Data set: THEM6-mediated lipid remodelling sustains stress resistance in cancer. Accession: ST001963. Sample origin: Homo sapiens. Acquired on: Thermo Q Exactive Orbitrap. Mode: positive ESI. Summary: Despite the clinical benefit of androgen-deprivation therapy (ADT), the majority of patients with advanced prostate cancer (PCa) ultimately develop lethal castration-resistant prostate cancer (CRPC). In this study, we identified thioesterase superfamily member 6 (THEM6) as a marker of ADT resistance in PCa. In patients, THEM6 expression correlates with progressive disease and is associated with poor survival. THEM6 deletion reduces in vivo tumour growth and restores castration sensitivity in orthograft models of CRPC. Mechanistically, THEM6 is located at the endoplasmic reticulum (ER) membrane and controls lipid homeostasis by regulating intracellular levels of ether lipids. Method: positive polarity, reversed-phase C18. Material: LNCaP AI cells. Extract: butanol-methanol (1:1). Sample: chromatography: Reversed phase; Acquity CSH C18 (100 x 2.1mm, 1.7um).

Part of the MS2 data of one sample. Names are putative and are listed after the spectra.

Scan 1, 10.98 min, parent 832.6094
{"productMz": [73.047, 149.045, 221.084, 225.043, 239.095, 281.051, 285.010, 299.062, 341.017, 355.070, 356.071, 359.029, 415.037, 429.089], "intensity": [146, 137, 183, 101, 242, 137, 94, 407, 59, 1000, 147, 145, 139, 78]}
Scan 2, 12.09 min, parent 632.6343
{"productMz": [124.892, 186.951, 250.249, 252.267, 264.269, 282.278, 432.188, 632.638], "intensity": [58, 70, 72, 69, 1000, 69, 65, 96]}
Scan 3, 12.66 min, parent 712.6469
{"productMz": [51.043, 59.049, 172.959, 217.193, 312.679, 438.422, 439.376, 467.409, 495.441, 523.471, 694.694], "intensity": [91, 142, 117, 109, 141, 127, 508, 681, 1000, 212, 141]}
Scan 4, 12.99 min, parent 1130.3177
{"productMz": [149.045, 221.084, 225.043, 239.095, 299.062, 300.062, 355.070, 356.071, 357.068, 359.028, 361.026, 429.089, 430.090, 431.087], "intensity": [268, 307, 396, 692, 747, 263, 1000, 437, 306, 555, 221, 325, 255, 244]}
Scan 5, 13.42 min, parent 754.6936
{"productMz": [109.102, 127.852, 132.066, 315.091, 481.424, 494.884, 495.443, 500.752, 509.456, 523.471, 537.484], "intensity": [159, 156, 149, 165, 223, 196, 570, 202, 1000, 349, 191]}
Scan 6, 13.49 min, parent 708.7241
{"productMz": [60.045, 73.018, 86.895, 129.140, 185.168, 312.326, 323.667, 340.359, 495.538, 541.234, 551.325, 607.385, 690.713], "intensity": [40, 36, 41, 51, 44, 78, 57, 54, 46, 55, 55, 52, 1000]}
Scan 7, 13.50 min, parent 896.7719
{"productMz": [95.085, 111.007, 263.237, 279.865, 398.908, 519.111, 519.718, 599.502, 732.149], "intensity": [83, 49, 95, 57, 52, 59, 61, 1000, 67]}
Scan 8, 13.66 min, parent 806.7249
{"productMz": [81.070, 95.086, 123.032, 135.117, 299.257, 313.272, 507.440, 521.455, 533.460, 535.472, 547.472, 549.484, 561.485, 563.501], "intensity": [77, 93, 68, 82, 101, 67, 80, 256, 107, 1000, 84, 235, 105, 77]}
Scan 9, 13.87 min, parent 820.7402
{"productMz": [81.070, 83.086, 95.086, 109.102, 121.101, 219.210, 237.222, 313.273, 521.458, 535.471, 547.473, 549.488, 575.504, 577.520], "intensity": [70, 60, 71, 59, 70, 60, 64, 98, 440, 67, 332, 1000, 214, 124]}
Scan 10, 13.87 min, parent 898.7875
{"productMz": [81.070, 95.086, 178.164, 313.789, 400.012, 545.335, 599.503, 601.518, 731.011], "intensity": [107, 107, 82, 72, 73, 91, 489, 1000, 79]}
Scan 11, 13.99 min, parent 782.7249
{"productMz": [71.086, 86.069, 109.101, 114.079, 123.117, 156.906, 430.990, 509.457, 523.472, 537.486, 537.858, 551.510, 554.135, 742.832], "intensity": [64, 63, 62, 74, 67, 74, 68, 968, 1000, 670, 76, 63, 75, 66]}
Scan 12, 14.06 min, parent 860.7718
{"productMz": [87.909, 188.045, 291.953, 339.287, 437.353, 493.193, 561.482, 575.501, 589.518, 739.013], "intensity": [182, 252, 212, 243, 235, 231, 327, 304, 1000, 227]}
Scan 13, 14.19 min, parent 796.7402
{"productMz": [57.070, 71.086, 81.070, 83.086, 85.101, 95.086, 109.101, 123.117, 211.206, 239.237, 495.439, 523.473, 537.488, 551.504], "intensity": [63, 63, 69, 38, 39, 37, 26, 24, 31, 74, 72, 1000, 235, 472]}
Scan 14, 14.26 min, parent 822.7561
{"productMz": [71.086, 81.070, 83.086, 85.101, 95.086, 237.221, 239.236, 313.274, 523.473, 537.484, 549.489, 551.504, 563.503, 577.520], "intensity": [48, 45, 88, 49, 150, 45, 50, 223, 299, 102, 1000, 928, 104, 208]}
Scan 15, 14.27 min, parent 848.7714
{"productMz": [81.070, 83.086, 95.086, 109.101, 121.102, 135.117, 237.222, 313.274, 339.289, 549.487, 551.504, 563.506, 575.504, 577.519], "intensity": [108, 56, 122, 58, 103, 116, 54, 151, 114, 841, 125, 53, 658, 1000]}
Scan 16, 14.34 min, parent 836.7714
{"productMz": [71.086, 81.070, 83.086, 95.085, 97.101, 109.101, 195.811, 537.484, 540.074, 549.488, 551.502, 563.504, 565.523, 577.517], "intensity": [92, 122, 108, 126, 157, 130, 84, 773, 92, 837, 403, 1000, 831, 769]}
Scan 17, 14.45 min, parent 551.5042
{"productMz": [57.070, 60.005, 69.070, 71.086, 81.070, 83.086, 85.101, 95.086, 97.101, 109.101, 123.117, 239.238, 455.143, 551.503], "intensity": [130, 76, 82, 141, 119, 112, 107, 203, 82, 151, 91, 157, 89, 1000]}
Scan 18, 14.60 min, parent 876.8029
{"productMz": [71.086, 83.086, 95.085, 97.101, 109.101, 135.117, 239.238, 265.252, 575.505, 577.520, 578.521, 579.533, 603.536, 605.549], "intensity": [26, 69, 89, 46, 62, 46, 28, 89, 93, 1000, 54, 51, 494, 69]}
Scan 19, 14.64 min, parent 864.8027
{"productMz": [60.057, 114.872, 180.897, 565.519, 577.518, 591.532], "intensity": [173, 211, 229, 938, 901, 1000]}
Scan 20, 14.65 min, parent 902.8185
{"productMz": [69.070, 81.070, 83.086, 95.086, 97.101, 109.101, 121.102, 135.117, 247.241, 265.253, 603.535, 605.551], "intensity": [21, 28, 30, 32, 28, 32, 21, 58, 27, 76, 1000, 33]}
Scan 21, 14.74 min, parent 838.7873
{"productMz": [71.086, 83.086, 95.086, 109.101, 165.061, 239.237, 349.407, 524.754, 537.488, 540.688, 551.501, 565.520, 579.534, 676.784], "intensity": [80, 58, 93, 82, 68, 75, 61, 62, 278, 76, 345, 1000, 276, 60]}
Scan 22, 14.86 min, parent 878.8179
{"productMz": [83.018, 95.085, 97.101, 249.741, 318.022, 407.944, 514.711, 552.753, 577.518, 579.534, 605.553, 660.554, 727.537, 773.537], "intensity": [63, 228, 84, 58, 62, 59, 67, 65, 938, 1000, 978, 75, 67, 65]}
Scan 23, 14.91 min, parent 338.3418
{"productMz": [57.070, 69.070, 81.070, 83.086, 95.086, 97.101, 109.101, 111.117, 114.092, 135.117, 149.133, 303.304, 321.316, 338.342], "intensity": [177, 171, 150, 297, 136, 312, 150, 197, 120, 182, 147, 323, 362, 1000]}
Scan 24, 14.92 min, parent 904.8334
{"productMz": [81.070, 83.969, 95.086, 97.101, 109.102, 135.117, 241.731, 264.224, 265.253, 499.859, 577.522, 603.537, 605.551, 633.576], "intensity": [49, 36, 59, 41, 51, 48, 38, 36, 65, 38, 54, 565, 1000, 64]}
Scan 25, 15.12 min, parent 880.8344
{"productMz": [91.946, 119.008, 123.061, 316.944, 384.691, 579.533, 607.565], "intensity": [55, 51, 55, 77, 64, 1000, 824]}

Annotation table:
1 (832.6094): Not annotated.
2 (632.6343): [M+H-H2O]+ of Cer 18:1;O2/24:0, C42H83NO3 (rule-based lipid annotation). Double-bond positions are not determined.
Annotated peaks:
m/z 264.269 C18H34N+
m/z 632.638 C42H82NO2+ (precursor)
3 (712.6469): Level 3: TG 40:0 | C43H82O6 | [M+NH4]+.
Annotated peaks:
m/z 59.049 C3H7O+
m/z 467.409 C29H55O4+
m/z 495.441 C31H59O4+
m/z 523.471 C33H63O4+ (C10H23NO2 lost)
4 (1130.3177): Not annotated.
5 (754.6936): Level 3: TG 43:0 | C46H88O6 | [M+NH4]+. Sum composition; the individual chains are not resolved.
Annotated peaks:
m/z 109.102 C8H13+
m/z 132.066 C5H10NO3+
m/z 481.424 C30H57O4+
m/z 495.443 C31H59O4+
m/z 509.456 C32H61O4+
m/z 523.471 C33H63O4+
6 (708.7241): C46H94NO3+; most likely C46H93NO3 as [M+H]+. No structure assigned. Class: Sphingolipids. (p = 0.97).
Annotated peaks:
m/z 60.045 C2H6NO+
m/z 312.326 C20H42NO+
m/z 690.713 C46H92NO2+ (H2O lost)
7 (896.7719): Lipid: TG 54:6 (C57H98O6, [M+NH4]+). Only the total of carbons and double bonds is known.
Annotated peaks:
m/z 95.085 C7H11+
m/z 263.237 C18H31O+
8 (806.7249): triacylglycerol; TG 47:2; C50H92O6; [M+NH4]+. Only the total of carbons and double bonds is known.
Annotated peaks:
m/z 81.070 C6H9+
m/z 95.086 C7H11+
m/z 135.117 C10H15+
m/z 299.257 C18H35O3+
m/z 535.472 C34H63O4+
m/z 547.472 C35H63O4+
9 (820.7402): triacylglycerol; TG 48:2; C51H94O6; [M+NH4]+. Sum composition; the individual chains are not resolved.
Annotated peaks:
m/z 81.070 C6H9+
m/z 83.086 C6H11+
m/z 95.086 C7H11+
m/z 109.102 C8H13+
m/z 121.101 C9H13+
m/z 219.210 C16H27+
m/z 237.222 C16H29O+
m/z 313.273 C19H37O3+
m/z 521.458 C33H61O4+
m/z 535.471 C34H63O4+
m/z 547.473 C35H63O4+
m/z 549.488 C35H65O4+
m/z 575.504 C37H67O4+
m/z 577.520 C37H69O4+
10 (898.7875): triacylglycerol; TG 54:5; C57H100O6; [M+NH4]+.
Annotated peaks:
m/z 81.070 C6H9+
m/z 95.086 C7H11+
m/z 599.503 C39H67O4+
m/z 601.518 C39H69O4+
11 (782.7249): [M+NH4]+ of TG 45:0, C48H92O6 (rule-based lipid annotation).
Annotated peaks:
m/z 71.086 C5H11+
m/z 109.101 C8H13+
m/z 123.117 C9H15+
m/z 509.457 C32H61O4+
m/z 523.472 C33H63O4+
12 (860.7718): [M+NH4]+ of TG 51:3, C54H98O6 (rule-based lipid annotation).
13 (796.7402): Level 3: TG 46:0 | C49H94O6 | [M+NH4]+. Sum composition; the individual chains are not resolved.
Annotated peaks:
m/z 57.070 C4H9+
m/z 71.086 C5H11+
m/z 81.070 C6H9+
m/z 239.237 C16H31O+
m/z 523.473 C33H63O4+
m/z 537.488 C34H65O4+
m/z 551.504 C35H67O4+
14 (822.7561): Level 3: TG 48:1 | C51H96O6 | [M+NH4]+. Sum composition; the individual chains are not resolved.
Annotated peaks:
m/z 71.086 C5H11+
m/z 81.070 C6H9+
m/z 83.086 C6H11+
m/z 85.101 C6H13+
m/z 95.086 C7H11+
m/z 237.221 C16H29O+
m/z 313.274 C19H37O3+
m/z 523.473 C33H63O4+
m/z 549.489 C35H65O4+
m/z 551.504 C35H67O4+
m/z 563.503 C36H67O4+
m/z 577.520 C37H69O4+
15 (848.7714): [M+NH4]+ of TG 50:2, C53H98O6 (rule-based lipid annotation). Sum composition; the individual chains are not resolved.
Annotated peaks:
m/z 81.070 C6H9+
m/z 83.086 C6H11+
m/z 95.086 C7H11+
m/z 109.101 C8H13+
m/z 121.102 C9H13+
m/z 135.117 C10H15+
m/z 237.222 C16H29O+
m/z 313.274 C19H37O3+
m/z 339.289 C21H39O3+
m/z 549.487 C35H65O4+
m/z 551.504 C35H67O4+
m/z 563.506 C36H67O4+
m/z 575.504 C37H67O4+
m/z 577.519 C37H69O4+
16 (836.7714): [M+NH4]+ of TG 49:1, C52H98O6 (rule-based lipid annotation).
Annotated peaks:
m/z 71.086 C5H11+
m/z 81.070 C6H9+
m/z 83.086 C6H11+
m/z 95.085 C7H11+
m/z 97.101 C7H13+
m/z 109.101 C8H13+
m/z 549.488 C35H65O4+
m/z 551.502 C35H67O4+
m/z 563.504 C36H67O4+
17 (551.5042): Ion formula C35H67O4+; adduct and structure open. Class: Glycerolipids. (p = 1.00).
Annotated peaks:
m/z 57.070 C4H9+
m/z 69.070 C5H9+
m/z 71.086 C5H11+
m/z 81.070 C6H9+
m/z 83.086 C6H11+
m/z 85.101 C6H13+
m/z 95.086 C7H11+
m/z 97.101 C7H13+
m/z 109.101 C8H13+
m/z 123.117 C9H15+
m/z 239.238 C16H31O+
m/z 551.503 C35H67O4+ (precursor)
18 (876.8029): triacylglycerol; TG 52:2; C55H102O6; [M+NH4]+.
Annotated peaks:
m/z 83.086 C6H11+
m/z 95.085 C7H11+
m/z 97.101 C7H13+
m/z 109.101 C8H13+
m/z 135.117 C10H15+
m/z 575.505 C37H67O4+
m/z 577.520 C37H69O4+
m/z 603.536 C39H71O4+
m/z 605.549 C39H73O4+
19 (864.8027): Lipid: TG 51:1 (C54H102O6, [M+NH4]+). Sum composition; the individual chains are not resolved.
Annotated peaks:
m/z 565.519 C36H69O4+
m/z 577.518 C37H69O4+
20 (902.8185): Level 3: TG 54:3 | C57H104O6 | [M+NH4]+. Sum composition; the individual chains are not resolved.
Annotated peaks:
m/z 135.117 C10H15+
m/z 265.253 C18H33O+
m/z 603.535 C39H71O4+
21 (838.7873): [M+NH4]+ of TG 49:0, C52H100O6 (rule-based lipid annotation). Only the total of carbons and double bonds is known.
Annotated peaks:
m/z 71.086 C5H11+
m/z 83.086 C6H11+
m/z 95.086 C7H11+
m/z 109.101 C8H13+
m/z 239.237 C16H31O+
m/z 537.488 C34H65O4+
m/z 565.520 C36H69O4+
m/z 579.534 C37H71O4+
22 (878.8179): Lipid: TG 52:1 (C55H104O6, [M+NH4]+).
Annotated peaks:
m/z 95.085 C7H11+
m/z 97.101 C7H13+
m/z 577.518 C37H69O4+
m/z 579.534 C37H71O4+
m/z 605.553 C39H73O4+
23 (338.3418): C22H44NO+; most likely C22H43NO as [M+H]+. No structure assigned. Class: Fatty Acyls.
Annotated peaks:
m/z 57.070 C4H9+
m/z 69.070 C5H9+
m/z 81.070 C6H9+
m/z 83.086 C6H11+
m/z 95.086 C7H11+
m/z 97.101 C7H13+
m/z 109.101 C8H13+
m/z 111.117 C8H15+
m/z 114.092 C6H12NO+
m/z 135.117 C10H15+
m/z 149.133 C11H17+ (C11H27NO lost)
m/z 303.304 C22H39+ (H2O + NH3 lost)
m/z 321.316 C22H41O+ (NH3 lost)
m/z 338.342 C22H44NO+ (precursor)
24 (904.8334): triacylglycerol; TG 54:2; C57H106O6; [M+NH4]+.
Annotated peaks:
m/z 81.070 C6H9+
m/z 95.086 C7H11+
m/z 97.101 C7H13+
m/z 109.102 C8H13+
m/z 135.117 C10H15+
m/z 265.253 C18H33O+
m/z 577.522 C37H69O4+
m/z 603.537 C39H71O4+
m/z 605.551 C39H73O4+
25 (880.8344): [M+NH4]+ of TG 52:0, C55H106O6 (rule-based lipid annotation). Only the total of carbons and double bonds is known.
Annotated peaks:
m/z 607.565 C39H75O4+
